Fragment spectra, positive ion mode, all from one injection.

{"spectrum": 1, "precursor": 124.0868, "precursorCharge": "1+", "mzs": [82.0650, 83.0602, 84.0806, 85.0758, 97.0282, 97.0759, 107.0602, 108.0805, 110.0836, 124.0868], "intensities": [15, 100, 17, 7, 10, 21, 7, 14, 7, 74], "annotation": ["C5H8N+ loss of CH2N2", "C4H7N2+ loss of C2H3N", "C5H10N+ loss of CN2", "C4H9N2+ loss of C2HN", "", "C5H9N2+ loss of HCN", "C6H7N2+ loss of NH3", "", "", "precursor"]}
Call: Composition C6H10N3+; not identified further. Eluted at 718 s.

{"spectrum": 2, "precursor": 163.0977, "precursorCharge": "1+", "mzs": [81.0446, 82.0524, 95.0602, 105.0333, 105.0446, 122.0711, 123.0789, 136.0868, 146.0710, 163.0978], "intensities": [72, 29, 28, 39, 12, 100, 13, 28, 13, 52], "annotation": ["C4H5N2+ loss of C4H6N2", "", "C5H7N2+ loss of C3H4N2", "", "C6H5N2+ loss of C2H6N2", "C6H8N3+ loss of C2H3N", "C6H9N3+•", "C7H10N3+ loss of HCN", "C8H8N3+ loss of NH3", "precursor"]}
Call: Composition C8H11N4+; not identified further. Eluted at 719 s.

{"spectrum": 3, "precursor": 153.1133, "precursorCharge": "1+", "mzs": [84.0807, 95.0603, 98.0712, 109.0759, 110.0712, 111.0916, 112.0868, 126.1025, 136.0869, 153.1135], "intensities": [9, 19, 13, 13, 21, 17, 50, 28, 16, 100], "annotation": ["C5H10N+ loss of C2H3N3", "C5H7N2+ loss of C2H6N2", "C4H8N3+ loss of C3H5N", "C6H9N2+ loss of CH4N2", "C5H8N3+ loss of C2H5N", "C6H11N2+ loss of CH2N2", "C5H10N3+ loss of C2H3N", "C6H12N3+ loss of HCN", "C7H10N3+ loss of NH3", "precursor"]}
Call: Composition C7H13N4+; not identified further. Eluted at 719 s.

{"spectrum": 4, "precursor": 128.1180, "precursorCharge": "1+", "mzs": [82.0650, 83.0602, 84.0806, 85.0759, 86.0599, 94.0649, 100.0755, 111.0915, 128.1181], "intensities": [20, 5, 12, 7, 18, 5, 8, 100, 6], "annotation": ["C5H8N+ loss of CH6N2", "C4H7N2+ loss of C2H7N", "C5H10N+ loss of CH4N2", "C4H9N2+ loss of C2H5N", "", "", "", "C6H11N2+ loss of NH3", "precursor"]}
Call: C6H14N3+; most likely C6H13N3 as [M+H]+. No structure assigned. Eluted at 722 s.

{"spectrum": 5, "precursor": 153.1133, "precursorCharge": "1+", "mzs": [84.0807, 95.0603, 98.0712, 109.0759, 110.0712, 111.0916, 112.0868, 126.1025, 136.0869, 153.1134], "intensities": [10, 27, 13, 12, 22, 20, 54, 26, 17, 100], "annotation": ["C5H10N+ loss of C2H3N3", "C5H7N2+ loss of C2H6N2", "C4H8N3+ loss of C3H5N", "C6H9N2+ loss of CH4N2", "C5H8N3+ loss of C2H5N", "C6H11N2+ loss of CH2N2", "C5H10N3+ loss of C2H3N", "C6H12N3+ loss of HCN", "C7H10N3+ loss of NH3", "precursor"]}
Call: Composition C7H13N4+; not identified further. Eluted at 723 s.

{"spectrum": 6, "precursor": 132.1018, "precursorCharge": "1+", "mzs": [78.9988, 86.0963, 88.0041, 89.0018, 89.0708, 89.1072, 97.0093, 115.0864, 115.9639, 132.1018], "intensities": [9, 100, 41, 18, 11, 8, 5, 9, 5, 7], "annotation": ["", "C5H12N+ loss of CH2O2", "", "", "", "", "", "", "", "precursor"]}
Call: C6H14NO2+; most likely C6H13NO2 as [M+H]+. No structure assigned. Class: Carboxylic acids and derivatives. Eluted at 725 s.
Structure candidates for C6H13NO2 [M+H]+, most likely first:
- 0.06 Leucine, CC(C)CC(N)C(=O)O
- 0.06 Isoleucine, CCC(C)C(N)C(=O)O
- 0.04 Norleucine, CCCCC(N)C(=O)O
- 0.84 not listed

{"spectrum": 7, "precursor": 128.1181, "precursorCharge": "1+", "mzs": [82.0650, 83.0602, 84.0806, 85.0758, 86.0599, 94.0649, 100.0755, 111.0915, 128.1181], "intensities": [24, 5, 12, 7, 18, 5, 11, 100, 5], "annotation": ["C5H8N+ loss of CH6N2", "C4H7N2+ loss of C2H7N", "C5H10N+ loss of CH4N2", "C4H9N2+ loss of C2H5N", "", "", "", "C6H11N2+ loss of NH3", "precursor"]}
Call: C6H14N3+; most likely C6H13N3 as [M+H]+. No structure assigned. Eluted at 728 s.

{"spectrum": 8, "precursor": 152.1181, "precursorCharge": "1+", "mzs": [94.0650, 96.0807, 97.0760, 109.0759, 110.0600, 111.0551, 111.0916, 112.0994, 135.0916, 152.1182], "intensities": [6, 10, 12, 30, 6, 4, 22, 11, 20, 100], "annotation": ["C6H8N+ loss of C2H6N2", "C6H10N+ loss of C2H4N2", "C5H9N2+ loss of C3H5N", "C6H9N2+ loss of C2H5N", "", "", "C6H11N2+ loss of C2H3N", "", "C8H11N2+ loss of NH3", "precursor"]}
Call: Composition C8H14N3+; not identified further. Eluted at 729 s.

{"spectrum": 9, "precursor": 132.1018, "precursorCharge": "1+", "mzs": [78.9988, 86.0963, 88.0041, 89.0018, 89.0708, 89.1072, 97.0093, 115.0864, 115.9639, 132.1018], "intensities": [8, 100, 44, 19, 6, 5, 6, 5, 8, 7], "annotation": ["", "C5H12N+ loss of CH2O2", "", "", "", "", "", "", "", "precursor"]}
Call: C6H14NO2+; most likely C6H13NO2 as [M+H]+. No structure assigned. Class: Carboxylic acids and derivatives. Eluted at 732 s.
Structure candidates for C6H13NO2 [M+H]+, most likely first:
- 0.06 Leucine, CC(C)CC(N)C(=O)O
- 0.06 Isoleucine, CCC(C)C(N)C(=O)O
- 0.04 Norleucine, CCCCC(N)C(=O)O
- 0.84 not listed

{"spectrum": 10, "precursor": 281.2477, "precursorCharge": "1+", "mzs": [99.0439, 107.0852, 121.1010, 127.0753, 135.1170, 149.1324, 205.1952, 245.2265, 263.2370, 281.2478], "intensities": [81, 8, 9, 23, 8, 9, 30, 45, 16, 100], "annotation": ["C5H7O2+", "C8H11+", "C9H13+", "C7H11O2+", "C10H15+", "C11H17+", "C15H25+ loss of C3H8O2", "C18H29+ loss of 2 H2O", "C18H31O+ loss of H2O", "precursor"]}
Call: Composition C18H33O2+; not identified further. Eluted at 732 s.

{"spectrum": 11, "precursor": 419.3160, "precursorCharge": "1+", "mzs": [85.1010, 127.1480, 149.0231, 167.0337, 293.1751], "intensities": [66, 11, 100, 11, 11], "annotation": ["C6H13+", "C9H19+", "C8H5O3+", "C8H7O4+", "C17H25O4+"]}
Call: Composition C26H43O4+; not identified further. Eluted at 738 s.

{"spectrum": 12, "precursor": 132.1018, "precursorCharge": "1+", "mzs": [78.9988, 86.0963, 88.0041, 89.0018, 97.0094, 115.9639, 132.1018], "intensities": [7, 100, 40, 15, 6, 6, 6], "annotation": ["", "C5H12N+ loss of CH2O2", "", "", "", "", "precursor"]}
Call: C6H14NO2+; most likely C6H13NO2 as [M+H]+. No structure assigned. Eluted at 738 s.
Structure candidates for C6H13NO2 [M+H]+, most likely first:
- 0.07 Leucine, CC(C)CC(N)C(=O)O
- 0.06 Isoleucine, CCC(C)C(N)C(=O)O
- 0.04 Norleucine, CCCCC(N)C(=O)O
- 0.83 not listed

{"spectrum": 13, "precursor": 153.1133, "precursorCharge": "1+", "mzs": [84.0806, 85.0759, 95.0602, 109.0759, 110.0712, 111.0915, 112.0867, 126.1023, 136.0867, 153.1133], "intensities": [8, 9, 22, 10, 21, 13, 51, 25, 12, 100], "annotation": ["C5H10N+ loss of C2H3N3", "C4H9N2+ loss of C3H4N2", "C5H7N2+ loss of C2H6N2", "C6H9N2+ loss of CH4N2", "C5H8N3+ loss of C2H5N", "C6H11N2+ loss of CH2N2", "C5H10N3+ loss of C2H3N", "C6H12N3+ loss of HCN", "C7H10N3+ loss of NH3", "precursor"]}
Call: Composition C7H13N4+; not identified further. Eluted at 739 s.

{"spectrum": 14, "precursor": 194.1175, "precursorCharge": "1+", "mzs": [107.0491, 112.0865, 135.0439, 149.0596, 194.1173], "intensities": [5, 5, 100, 8, 23], "annotation": ["C7H7O+ loss of C4H9NO", "", "C8H7O2+ loss of C3H9N", "C9H9O2+ loss of C2H7N", "precursor"]}
Call: Composition C11H16NO2+; not identified further. Eluted at 740 s.

{"spectrum": 15, "precursor": 126.0548, "precursorCharge": "1+", "mzs": [80.0493, 81.0334, 82.0650, 84.0806, 85.0759, 86.0837, 102.9481, 108.0442, 109.0758, 126.0548], "intensities": [37, 15, 10, 11, 10, 8, 12, 94, 9, 100], "annotation": ["C5H6N+ loss of CH2O2", "C5H5O+ loss of CH3NO", "C5H8N+ loss of CO2", "", "", "", "", "C6H6NO+ loss of H2O", "", "precursor"]}
Call: C6H8NO2+; most likely C6H7NO2 as [M+H]+. No structure assigned. Eluted at 748 s.
Structure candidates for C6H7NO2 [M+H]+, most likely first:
- 0.08 4-Aminocatechol, Nc1ccc(O)c(O)c1
- 0.04 4-iminocyclohexa-1,5-diene-1,3-diol, N=C1C=CC(O)=CC1O
- 0.88 not listed

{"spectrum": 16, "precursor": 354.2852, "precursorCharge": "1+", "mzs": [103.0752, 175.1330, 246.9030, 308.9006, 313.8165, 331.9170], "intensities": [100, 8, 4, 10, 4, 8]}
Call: Unassigned. Eluted at 749 s.

{"spectrum": 17, "precursor": 194.1175, "precursorCharge": "1+", "mzs": [107.0491, 135.0439, 149.0599, 194.1175], "intensities": [5, 100, 6, 24], "annotation": ["C7H7O+ loss of C4H9NO", "C8H7O2+ loss of C3H9N", "C9H9O2+ loss of C2H7N", "precursor"]}
Call: Composition C11H16NO2+; not identified further. Eluted at 762 s.

{"spectrum": 18, "precursor": 194.1175, "precursorCharge": "1+", "mzs": [107.0490, 135.0439, 149.0598, 194.1175], "intensities": [8, 100, 8, 29], "annotation": ["C7H7O+ loss of C4H9NO", "C8H7O2+ loss of C3H9N", "C9H9O2+ loss of C2H7N", "precursor"]}
Call: Composition C11H16NO2+; not identified further. Eluted at 767 s.

{"spectrum": 19, "precursor": 194.1175, "precursorCharge": "1+", "mzs": [107.0491, 135.0438, 149.0594, 194.1173], "intensities": [7, 100, 7, 29], "annotation": ["C7H7O+ loss of C4H9NO", "C8H7O2+ loss of C3H9N", "C9H9O2+ loss of C2H7N", "precursor"]}
Call: Composition C11H16NO2+; not identified further. Eluted at 771 s.

{"spectrum": 20, "precursor": 126.0548, "precursorCharge": "1+", "mzs": [80.0493, 84.0806, 84.9374, 85.0758, 86.0837, 98.0598, 102.9480, 108.0442, 109.0759, 126.0547], "intensities": [7, 4, 4, 7, 3, 6, 4, 70, 16, 100], "annotation": ["C5H6N+ loss of CH2O2", "", "", "", "", "C5H8NO+ loss of CO", "", "C6H6NO+ loss of H2O", "", "precursor"]}
Call: C6H8NO2+; most likely C6H7NO2 as [M+H]+. No structure assigned. Eluted at 775 s.
Structure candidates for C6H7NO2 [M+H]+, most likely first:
- 0.08 4-Aminocatechol, Nc1ccc(O)c(O)c1
- 0.04 4-iminocyclohexa-1,5-diene-1,3-diol, N=C1C=CC(O)=CC1O
- 0.88 not listed

{"spectrum": 21, "precursor": 194.1175, "precursorCharge": "1+", "mzs": [107.0491, 135.0439, 149.0595, 194.1176], "intensities": [5, 100, 5, 29], "annotation": ["C7H7O+ loss of C4H9NO", "C8H7O2+ loss of C3H9N", "C9H9O2+ loss of C2H7N", "precursor"]}
Call: Composition C11H16NO2+; not identified further. Eluted at 776 s.

{"spectrum": 22, "precursor": 128.1181, "precursorCharge": "1+", "mzs": [82.0650, 85.0759, 86.0598, 100.0755, 111.0915, 128.1180], "intensities": [17, 11, 5, 17, 100, 27], "annotation": ["C5H8N+ loss of CH6N2", "C4H9N2+ loss of C2H5N", "", "", "C6H11N2+ loss of NH3", "precursor"]}
Call: C6H14N3+; most likely C6H13N3 as [M+H]+. No structure assigned. Eluted at 781 s.

{"spectrum": 23, "precursor": 194.1175, "precursorCharge": "1+", "mzs": [107.0492, 110.0711, 111.0915, 112.0867, 124.0867, 135.0439, 136.0870, 149.0596, 153.1132, 194.1175], "intensities": [5, 7, 7, 10, 5, 100, 5, 7, 7, 28], "annotation": ["C7H7O+ loss of C4H9NO", "", "", "", "", "C8H7O2+ loss of C3H9N", "", "C9H9O2+ loss of C2H7N", "", "precursor"]}
Call: Composition C11H16NO2+; not identified further. Eluted at 782 s.

{"spectrum": 24, "precursor": 163.0978, "precursorCharge": "1+", "mzs": [81.0446, 83.0854, 89.0595, 107.0699, 122.0710, 123.0789, 132.9617, 136.0869, 140.0816, 163.0977], "intensities": [19, 6, 24, 5, 52, 11, 3, 14, 7, 100], "annotation": ["C4H5N2+ loss of C4H6N2", "", "", "", "C6H8N3+ loss of C2H3N", "C6H9N3+•", "", "C7H10N3+ loss of HCN", "", "precursor"]}
Call: Composition C8H11N4+; not identified further. Eluted at 785 s.

{"spectrum": 25, "precursor": 153.1133, "precursorCharge": "1+", "mzs": [85.0759, 95.0602, 98.0711, 109.0759, 110.0712, 111.0915, 112.0868, 126.1025, 136.0869, 153.1134], "intensities": [8, 19, 11, 10, 20, 18, 46, 26, 12, 100], "annotation": ["C4H9N2+ loss of C3H4N2", "C5H7N2+ loss of C2H6N2", "C4H8N3+ loss of C3H5N", "C6H9N2+ loss of CH4N2", "C5H8N3+ loss of C2H5N", "C6H11N2+ loss of CH2N2", "C5H10N3+ loss of C2H3N", "C6H12N3+ loss of HCN", "C7H10N3+ loss of NH3", "precursor"]}
Call: Composition C7H13N4+; not identified further. Eluted at 785 s.

{"spectrum": 26, "precursor": 179.0927, "precursorCharge": "1+", "mzs": [83.0602, 95.0602, 97.0395, 97.0758, 109.0760, 109.9689, 110.0711, 120.0554, 137.0820, 138.1025], "intensities": [7, 68, 7, 7, 8, 13, 14, 14, 100, 9], "annotation": ["C4H7N2+ loss of C4H4N2O", "C5H7N2+ loss of C3H4N2O", "C4H5N2O+ loss of C4H6N2", "C5H9N2+ loss of C3H2N2O", "C6H9N2+ loss of C2H2N2O", "", "C5H8N3+ loss of C3H3NO", "C6H6N3+ loss of C2H5NO", "C6H9N4+ loss of C2H2O", ""]}
Call: Composition C8H11N4O+; not identified further. Eluted at 786 s.

{"spectrum": 27, "precursor": 128.1181, "precursorCharge": "1+", "mzs": [82.0650, 84.0807, 85.0759, 86.0599, 100.0756, 111.0915, 128.1181], "intensities": [33, 8, 9, 14, 15, 100, 11], "annotation": ["C5H8N+ loss of CH6N2", "C5H10N+ loss of CH4N2", "C4H9N2+ loss of C2H5N", "", "", "C6H11N2+ loss of NH3", "precursor"]}
Call: C6H14N3+; most likely C6H13N3 as [M+H]+. No structure assigned. Eluted at 788 s.

{"spectrum": 28, "precursor": 153.1133, "precursorCharge": "1+", "mzs": [84.0807, 95.0603, 98.0711, 109.0760, 110.0712, 111.0916, 112.0868, 126.1025, 136.0869, 153.1135], "intensities": [9, 12, 9, 11, 12, 11, 51, 30, 11, 100], "annotation": ["C5H10N+ loss of C2H3N3", "C5H7N2+ loss of C2H6N2", "C4H8N3+ loss of C3H5N", "C6H9N2+ loss of CH4N2", "C5H8N3+ loss of C2H5N", "C6H11N2+ loss of CH2N2", "C5H10N3+ loss of C2H3N", "C6H12N3+ loss of HCN", "C7H10N3+ loss of NH3", "precursor"]}
Call: Composition C7H13N4+; not identified further. Eluted at 789 s.

{"spectrum": 29, "precursor": 124.0868, "precursorCharge": "1+", "mzs": [80.0493, 82.0651, 83.0602, 84.0442, 84.0636, 84.0806, 97.0759, 108.0806, 110.0837, 124.0867], "intensities": [9, 8, 100, 8, 8, 16, 26, 10, 9, 17], "annotation": ["C5H6N+ loss of CH4N2", "C5H8N+ loss of CH2N2", "C4H7N2+ loss of C2H3N", "", "", "C5H10N+ loss of CN2", "C5H9N2+ loss of HCN", "", "", "precursor"]}
Call: Composition C6H10N3+; not identified further. Eluted at 790 s.

{"spectrum": 30, "precursor": 167.0927, "precursorCharge": "1+", "mzs": [124.0868, 125.0820, 139.1231, 150.1025, 167.0927], "intensities": [5, 100, 4, 13, 45], "annotation": ["C6H10N3+ loss of HNCO", "C5H9N4+ loss of C2H2O", "", "", "precursor"]}
Call: C7H11N4O+; most likely C7H10N4O as [M+H]+. No structure assigned. Class: Organonitrogen compounds. Eluted at 791 s.
Structure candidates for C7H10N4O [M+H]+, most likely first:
- 0.06 CC(=O)Nc1nc(C)nc(C)n1 (in silico)
- 0.05 CC(=O)Nc1nnc(C)c(C)n1 (in silico)
- 0.04 N-[6-(methylamino)pyrimidin-4-yl]acetamide, CNc1cc(NC(C)=O)ncn1
- 0.85 not listed

{"spectrum": 31, "precursor": 132.1018, "precursorCharge": "1+", "mzs": [78.9988, 86.0963, 88.0041, 89.0018, 132.1019], "intensities": [6, 100, 22, 10, 6], "annotation": ["", "C5H12N+ loss of CH2O2", "", "", "precursor"]}
Call: C6H14NO2+; most likely C6H13NO2 as [M+H]+. No structure assigned. Eluted at 791 s.
Structure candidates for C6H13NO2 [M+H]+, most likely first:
- 0.07 Leucine, CC(C)CC(N)C(=O)O
- 0.06 Isoleucine, CCC(C)C(N)C(=O)O
- 0.04 Norleucine, CCCCC(N)C(=O)O
- 0.83 not listed

{"spectrum": 32, "precursor": 128.1181, "precursorCharge": "1+", "mzs": [82.0650, 84.0807, 85.0759, 86.0599, 100.0756, 111.0915, 128.1181], "intensities": [21, 5, 6, 13, 11, 100, 7], "annotation": ["C5H8N+ loss of CH6N2", "C5H10N+ loss of CH4N2", "C4H9N2+ loss of C2H5N", "", "", "C6H11N2+ loss of NH3", "precursor"]}
Call: C6H14N3+; most likely C6H13N3 as [M+H]+. No structure assigned. Eluted at 792 s.

{"spectrum": 33, "precursor": 194.1175, "precursorCharge": "1+", "mzs": [93.0699, 107.0491, 110.0711, 112.0869, 135.0440, 136.0868, 149.0597, 151.0977, 153.1132, 194.1176], "intensities": [4, 8, 8, 7, 100, 5, 7, 5, 9, 19], "annotation": ["C7H9+", "C7H7O+ loss of C4H9NO", "", "", "C8H7O2+ loss of C3H9N", "", "C9H9O2+ loss of C2H7N", "", "", "precursor"]}
Call: Composition C11H16NO2+; not identified further. Eluted at 794 s.

{"spectrum": 34, "precursor": 153.1133, "precursorCharge": "1+", "mzs": [84.0807, 95.0603, 98.0712, 109.0760, 110.0712, 111.0916, 112.0868, 126.1026, 136.0870, 153.1135], "intensities": [7, 13, 13, 10, 16, 14, 50, 26, 9, 100], "annotation": ["C5H10N+ loss of C2H3N3", "C5H7N2+ loss of C2H6N2", "C4H8N3+ loss of C3H5N", "C6H9N2+ loss of CH4N2", "C5H8N3+ loss of C2H5N", "C6H11N2+ loss of CH2N2", "C5H10N3+ loss of C2H3N", "C6H12N3+ loss of HCN", "C7H10N3+ loss of NH3", "precursor"]}
Call: Composition C7H13N4+; not identified further. Eluted at 795 s.

{"spectrum": 35, "precursor": 163.0978, "precursorCharge": "1+", "mzs": [81.0446, 82.0524, 95.0602, 122.0711, 123.0789, 136.0509, 136.0869, 163.0978], "intensities": [100, 31, 25, 97, 13, 7, 17, 41], "annotation": ["C4H5N2+ loss of C4H6N2", "", "C5H7N2+ loss of C3H4N2", "C6H8N3+ loss of C2H3N", "C6H9N3+•", "", "C7H10N3+ loss of HCN", "precursor"]}
Call: Composition C8H11N4+; not identified further. Eluted at 795 s.

{"spectrum": 36, "precursor": 124.0868, "precursorCharge": "1+", "mzs": [81.0447, 82.0650, 83.0603, 84.0807, 97.0396, 97.0759, 107.0604, 108.0807, 110.0837, 124.0868], "intensities": [8, 15, 100, 17, 8, 34, 8, 18, 13, 21], "annotation": ["C4H5N2+ loss of C2H5N", "C5H8N+ loss of CH2N2", "C4H7N2+ loss of C2H3N", "C5H10N+ loss of CN2", "", "C5H9N2+ loss of HCN", "C6H7N2+ loss of NH3", "", "", "precursor"]}
Call: Composition C6H10N3+; not identified further. Eluted at 796 s.

{"spectrum": 37, "precursor": 128.1181, "precursorCharge": "1+", "mzs": [82.0650, 85.0759, 86.0599, 100.0755, 111.0915, 128.1181], "intensities": [8, 17, 5, 8, 100, 38], "annotation": ["C5H8N+ loss of CH6N2", "C4H9N2+ loss of C2H5N", "", "", "C6H11N2+ loss of NH3", "precursor"]}
Call: C6H14N3+; most likely C6H13N3 as [M+H]+. No structure assigned. Eluted at 796 s.

{"spectrum": 38, "precursor": 152.1181, "precursorCharge": "1+", "mzs": [96.0805, 97.0760, 109.0759, 110.0712, 111.0790, 111.0916, 112.0995, 125.1072, 135.0917, 152.1181], "intensities": [5, 10, 18, 15, 6, 22, 10, 5, 16, 100], "annotation": ["C6H10N+ loss of C2H4N2", "C5H9N2+ loss of C3H5N", "C6H9N2+ loss of C2H5N", "C5H8N3+ loss of C3H6", "", "C6H11N2+ loss of C2H3N", "", "C7H13N2+ loss of HCN", "C8H11N2+ loss of NH3", "precursor"]}
Call: Composition C8H14N3+; not identified further. Eluted at 797 s.

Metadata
Instrument: Orbitrap Fusion
Sample metadata: run type: standard; method: positive mode, Orbitrap Fusion; material: globomycin standard
Title: Globomycin standard mass spectrums positive and negative mode MS and MS/MS
Tags: Globomycin standard
